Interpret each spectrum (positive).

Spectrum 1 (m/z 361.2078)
56.0497	6	C3H6N+
70.0650	8	C4H8N+
72.0807	14	C4H10N+
74.0600	20	C3H8NO+
84.0806	15	C5H10N+
86.0963	100	C5H12N+
129.1020	7	C6H13N2O+
145.0971	18	C6H13N2O2+
173.0920	12	C7H13N2O3+
189.1233	17	C8H17N2O3+
Annotation: Likely formula C15H28N4O6 ([M+H]+, ion C15H29N4O6+). Class: Polypeptides. tR 173 s.

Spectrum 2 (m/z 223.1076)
120.0807	100	C8H10N+ phenylalanine immonium
166.0861	40	C9H12NO2+ loss of C2H3NO
177.1021	15	C10H13N2O+ loss of CH2O2
223.1102	4
Annotation: C11H14N2O3, seen as [M+H]+. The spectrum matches Glycyl-L-phenylalanine, NCC(=O)NC(Cc1ccccc1)C(=O)O (MSI level 2). Class: Organic acids and derivatives / Carboxylic acids and derivatives. tR 173 s.

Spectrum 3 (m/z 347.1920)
60.0444	28	C2H6NO+
74.0599	37	C3H8NO+
86.0963	100	C5H12N+
99.0551	35	C4H7N2O+
127.0500	20	C5H7N2O2+
132.1019	51	C6H14NO2+
198.0871	64	C8H12N3O3+
203.1390	69	C9H19N2O3+
216.0973	40	C8H14N3O4+
329.1805	31	C14H25N4O5+ loss of H2O
Annotation: Likely formula C14H26N4O6 ([M+H]+, ion C14H27N4O6+). tR 174 s.

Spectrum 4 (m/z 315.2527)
69.0699	34	C5H9+
81.0696	26	C6H9+
93.0698	25	C7H9+
95.0851	15	C7H11+
97.0648	14	C6H9O+
97.1013	18	C7H13+
121.1009	55	C9H13+
139.1115	62	C9H15O+
203.1275	100	C10H19O4+
259.1898	54	C14H27O4+ loss of C4H8
Annotation: [M+H]+, C18H34O4, C(CCCCCC(=O)OCCCC)CCC(=O)OCCCC, Dibutyl sebacate [level 2]. Compound class: Fatty Acyls. tR 174 s.

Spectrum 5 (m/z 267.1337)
56.0497	16	C3H6N+
58.0652	6	C3H8N+
74.0599	100	C3H8NO+
98.9841	4
120.0807	49	C8H10N+ phenylalanine immonium
136.0758	14	C8H10NO+
166.0862	37	C9H12NO2+
221.1275	6	C12H17N2O2+ loss of CH2O2
249.1225	5	C13H17N2O3+ loss of H2O
267.1329	24	C13H19N2O4+ precursor
Annotation: H-Thr-Phe-OH, C13H18N2O4, [M+H]+, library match (level 2). SMILES CC(O)C(N)C(=O)NC(Cc1ccccc1)C(=O)O. Compound class: Carboxylic acids and derivatives. tR 176 s.

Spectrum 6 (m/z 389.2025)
70.0651	13	C4H8N+
72.0807	27	C4H10N+
83.0604	19	C4H7N2+
84.0443	63	C4H6NO+
84.0806	11	C5H10N+
86.0963	100	C5H12N+
102.0549	18	C4H8NO2+
129.0657	24	C5H9N2O2+
132.1017	24	C6H14NO2+
240.0976	16	C10H14N3O4+
Annotation: Likely formula C16H28N4O7 ([M+H]+, ion C16H29N4O7+). Class: Carboxylic acids and derivatives. tR 176 s.
Ranked candidates for C16H28N4O7 [M+H]+: 34% Gln-Glu-Leu, CC(C)CC(NC(=O)C(CCC(=O)O)NC(=O)C(N)CCC(N)=O)C(=O)O; 9% Gln-Glu-Ile, CCC(C)C(NC(=O)C(CCC(=O)O)NC(=O)C(N)CCC(N)=O)C(=O)O; 8% Glu-Gln-Leu, CC(C)CC(NC(=O)C(CCC(N)=O)NC(=O)C(N)CCC(=O)O)C(=O)O; 49% none of these

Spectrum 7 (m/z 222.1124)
58.0653	54	C3H8N+
59.0730	7
60.0809	6	C3H10N+
107.0490	12	C7H7O+
118.0410	17	C8H6O+•
119.0491	50	C8H7O+
135.0439	40	C8H7O2+ loss of C4H9NO
163.0385	33	C9H7O3+ loss of C3H9N
178.1220	28	C11H16NO+ loss of CO2
222.1121	100	C12H16NO3+ precursor
Annotation: Composition C12H16NO3+; not identified further. tR 176 s.

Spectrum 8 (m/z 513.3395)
70.0651	72	C4H8N+
72.0807	34	C4H10N+
84.0807	30	C5H10N+
86.0963	30	C5H12N+
127.0864	31	C6H11N2O+
129.1020	22	C6H13N2O+
185.1646	11	C10H21N2O+
244.1650	9	C11H22N3O3+
301.1863	16	C13H25N4O4+
513.3394	100	C24H45N6O6+ precursor
Annotation: Likely formula C24H44N6O6 ([M+H]+, ion C24H45N6O6+). Class: Polypeptides. tR 177 s.

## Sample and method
Source: Mus musculus
MS platform: Q Exactive
Material: feces
Genotype: wild type
Extract: 70% methanol
Dataset: BAAT knockout mouse metabolome
MassIVE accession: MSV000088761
